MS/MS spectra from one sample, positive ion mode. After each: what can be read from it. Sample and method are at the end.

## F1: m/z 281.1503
  84.0815(26) [C5H10N+ (loss of C9H11NO4)]
  91.0541(67) [C7H7+ (loss of C7H14N2O4)]
  103.0536(20) [C8H7+ (loss of C6H14N2O4)]
  107.0479(17)
  110.0722(32)
  119.0496(31) [C8H7O+ (loss of C6H14N2O3)]
  120.0534(13)
  120.0805(37) [C8H10N+ (loss of C6H11NO4)]
  129.1015(18) [C6H13N2O+ (loss of C8H8O3)]
  136.0752(100) [C8H10NO+ (loss of C6H11NO3)]
Identity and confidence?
Likely formula C14H20N2O4 ([M+H]+, ion C14H21N2O4+). Class: Carboxylic acids and derivatives. (p = 0.93). tR 0.6 min.

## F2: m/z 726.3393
  129.1014(13) [C6H13N2O+]
  185.1645(29) [C10H21N2O+]
  213.1582(27)
  229.1544(26) [C11H21N2O3+]
  316.1144(21)
  429.1975(22) [C27H26FN2O2+]
  558.2370(20)
  723.3616(20)
  724.3513(15)
  726.3403(100) [C39H45FN7O6+ (precursor)]
Best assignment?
Formula C39H44FN7O6 ([M+H]+), rings plus double bonds: 21. No structure assigned. tR 3.9 min.

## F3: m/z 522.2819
  95.0832(4)
  123.0783(3)
  137.1331(4) [C10H17+]
  161.1326(7) [C12H17+]
  184.0715(13)
  263.2351(6)
  337.2719(100) [C21H37O3+ (loss of C3H8NO6P)]
  338.2759(28)
  339.2853(5)
  350.2675(5) [C21H36NO3+ (loss of C3H9O6P)]
Identity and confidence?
The ion is C24H45NO9P+. (p = 0.99). tR 6.3 min.

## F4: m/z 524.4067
  86.0950(23)
  104.1067(44) [C5H14NO+]
  145.0513(7)
  155.0126(10)
  173.0207(15) [C3H10O6P+]
  184.0728(100)
  313.2949(9)
  341.2975(12)
  342.3059(10)
  524.4136(14)
Identity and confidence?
Likely formula C27H58NO6P ([M+H]+, ion C27H59NO6P+). Class: Glycerophospholipids. (p = 0.98). tR 8.0 min.
Candidates for C27H58NO6P [M+H]+, with the chance of each: Edelfosine, CCCCCCCCCCCCCCCCCCOCC(COP(=O)([O-])OCC[N+](C)(C)C)OC (0.46); none of these (0.54)

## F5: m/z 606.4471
  104.1074(22) [C5H14NO+]
  124.9981(8)
  137.0946(7)
  184.0739(100)
  197.0807(7) [C10H13O4+]
  251.1178(9)
  291.0939(9)
  603.5289(8)
  604.4194(7)
  606.4451(17) [C32H65NO7P+ (precursor)]
What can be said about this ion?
Fragments are those of a lysophosphatidylcholine. Mass fits LPC 24:1, C32H64NO7P, as [M+H]+. tR 9.2 min.

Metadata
Organism or sample type: Homo sapiens
Acquired on: maXis
Preparation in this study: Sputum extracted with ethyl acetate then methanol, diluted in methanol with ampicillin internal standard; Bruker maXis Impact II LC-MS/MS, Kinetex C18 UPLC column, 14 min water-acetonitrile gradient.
Sample: clinical group: cystic fibrosis; method: Bruker maXis Impact II, C18 reversed-phase LC-MS/MS; extract: ethyl acetate and methanol; material: sputum
Dataset: Longitudinal CF Sputum Samples
